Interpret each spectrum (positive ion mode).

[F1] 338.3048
100.076,1  107.085,1  109.101,6 [C8H13+]  113.060,2  115.039,2  121.101,3 [C9H13+]  123.080,1  123.117,3 [C9H15+]  125.060,2 [C7H9O2+]  135.080,1  135.117,5 [C10H15+]  147.080,1  149.133,2 [C11H17+ loss of C10H23NO2]  151.075,1  165.091,1  205.195,1  209.078,1  223.206,1  278.284,4 [C19H36N+ loss of C2H4O2]  279.288,2  280.263,2 [C18H34NO+ loss of C3H6O]  296.295,48 [C19H38NO+ loss of C2H2O]  297.298,25  298.274,1  298.301,2  302.248,2  303.232,3  320.258,3  320.295,1  321.242,6  338.305,100 [C21H40NO2+ precursor]
Annotation: Composition C21H40NO2+; not identified further. tR 365 s.

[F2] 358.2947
109.065,2  109.101,2  112.076,10 [C6H10NO+]  113.060,2  113.083,9  123.080,2  130.086,47 [C6H12NO2+]  140.071,3  147.080,3  158.081,3  165.091,2  304.263,5 [C20H34NO+ loss of 3 H2O]  317.172,8  322.274,27 [C20H36NO2+ loss of 2 H2O]  323.277,3  340.284,100 [C20H38NO3+ loss of H2O]  341.288,15  358.295,90 [C20H40NO4+ precursor]
Annotation: Composition C20H40NO4+; not identified further. tR 366 s.

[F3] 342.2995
109.101,4 [C8H13+]  128.107,26 [C7H14NO+]  140.107,4 [C8H14NO+]  263.237,100 [C18H31O+ loss of C2H9NO2]  264.240,12  281.247,19 [C18H33O2+ loss of C2H7NO]  282.251,2  292.263,19 [C19H34NO+ loss of CH6O2]  293.267,2  306.241,3  306.279,5 [C20H36NO+ loss of 2 H2O]  310.274,91 [C19H36NO2+ loss of CH4O]  311.277,11  324.253,3  324.290,20 [C20H38NO2+ loss of H2O]  325.292,2  342.300,60 [C20H40NO3+ precursor]
Annotation: Likely formula C20H39NO3 ([M+H]+, ion C20H40NO3+). tR 366 s.

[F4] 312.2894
124.112,5 [C8H14N+ loss of C11H24O2]  276.268,10 [C19H34N+ loss of 2 H2O]  277.252,16 [C19H33O+ loss of H2O + NH3]  294.279,100 [C19H36NO+ loss of H2O]  295.282,12  312.289,79 [C19H38NO2+ precursor]
Annotation: Composition C19H38NO2+; not identified further. tR 367 s.

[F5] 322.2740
120.081,6 [C8H10N+]  122.060,18 [C7H8NO+]  286.253,100 [C20H32N+ loss of 2 H2O]  287.256,10  304.263,60 [C20H34NO+ loss of H2O]  305.266,6  322.274,77 [C20H36NO2+ precursor]
Annotation: Composition C20H36NO2+; not identified further. tR 367 s.

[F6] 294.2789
100.076,4 [C5H10NO+ loss of C14H26]  109.101,1  110.096,1  121.101,1  124.112,14 [C8H14N+ loss of C11H22O]  137.096,2 [C9H13O+ loss of C10H23N]  276.268,17 [C19H34N+ loss of H2O]  277.252,38 [C19H33O+ loss of NH3]  278.256,3  294.279,100 [C19H36NO+ precursor]
Annotation: Composition C19H36NO+; not identified further. tR 371 s.

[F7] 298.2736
110.096,10 [C7H12N+ loss of C11H24O2]  279.287,8  280.263,100 [C18H34NO+ loss of H2O]  281.267,10  298.274,65 [C18H36NO2+ precursor]
Annotation: Composition C18H36NO2+; not identified further. tR 371 s.

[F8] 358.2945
112.076,11 [C6H10NO+]  113.083,9  130.086,50 [C6H12NO2+]  131.090,2  140.070,3  144.102,2  156.102,3  158.081,4  304.263,4  322.274,27 [C20H36NO2+ loss of 2 H2O]  323.277,4  340.285,100 [C20H38NO3+ loss of H2O]  341.288,15  358.295,91 [C20H40NO4+ precursor]
Annotation: Composition C20H40NO4+; not identified further. tR 371 s.

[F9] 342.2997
109.065,2  109.101,4  121.101,3  123.080,3  123.117,3  128.107,27 [C7H14NO+]  140.107,5 [C8H14NO+]  263.237,100 [C18H31O+ loss of C2H9NO2]  264.240,11  274.253,3  281.247,20 [C18H33O2+ loss of C2H7NO]  282.250,3  292.263,19 [C19H34NO+ loss of CH6O2]  293.266,2  306.279,5 [C20H36NO+ loss of 2 H2O]  310.274,95 [C19H36NO2+ loss of CH4O]  311.277,12  324.254,3  324.289,29 [C20H38NO2+ loss of H2O]  325.293,4  342.300,63 [C20H40NO3+ precursor]
Annotation: Likely formula C20H39NO3 ([M+H]+, ion C20H40NO3+). tR 372 s.

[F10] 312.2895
124.112,5 [C8H14N+ loss of C11H24O2]  276.268,10 [C19H34N+ loss of 2 H2O]  277.252,16 [C19H33O+ loss of H2O + NH3]  294.279,100 [C19H36NO+ loss of H2O]  295.282,11  312.289,73 [C19H38NO2+ precursor]
Annotation: Composition C19H38NO2+; not identified further. tR 372 s.

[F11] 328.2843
114.091,13 [C6H12NO+]  122.096,3  124.076,8 [C7H10NO+]  140.107,5 [C8H14NO+ loss of C11H24O2]  142.086,4 [C7H12NO2+ loss of C12H26O]  292.263,47 [C19H34NO+ loss of 2 H2O]  293.267,6  310.274,100 [C19H36NO2+ loss of H2O]  311.277,13  328.284,85 [C19H38NO3+ precursor]
Annotation: Composition C19H38NO3+; not identified further. tR 372 s.

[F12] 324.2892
124.112,5 [C8H14N+]  288.268,12 [C20H34N+ loss of 2 H2O]  289.252,6 [C20H33O+ loss of H2O + NH3]  306.279,100 [C20H36NO+ loss of H2O]  307.282,12  324.289,69 [C20H38NO2+ precursor]
Annotation: Composition C20H38NO2+; not identified further. tR 373 s.

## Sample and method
Organism: Streptomyces sp.
Mass spectrometer: Q Exactive
Run details: extract: methanol; material: culture extract; method: C18 reversed phase, positive mode DDA, Q Exactive; medium: ISP-2 agar; time: 14 days
Dataset: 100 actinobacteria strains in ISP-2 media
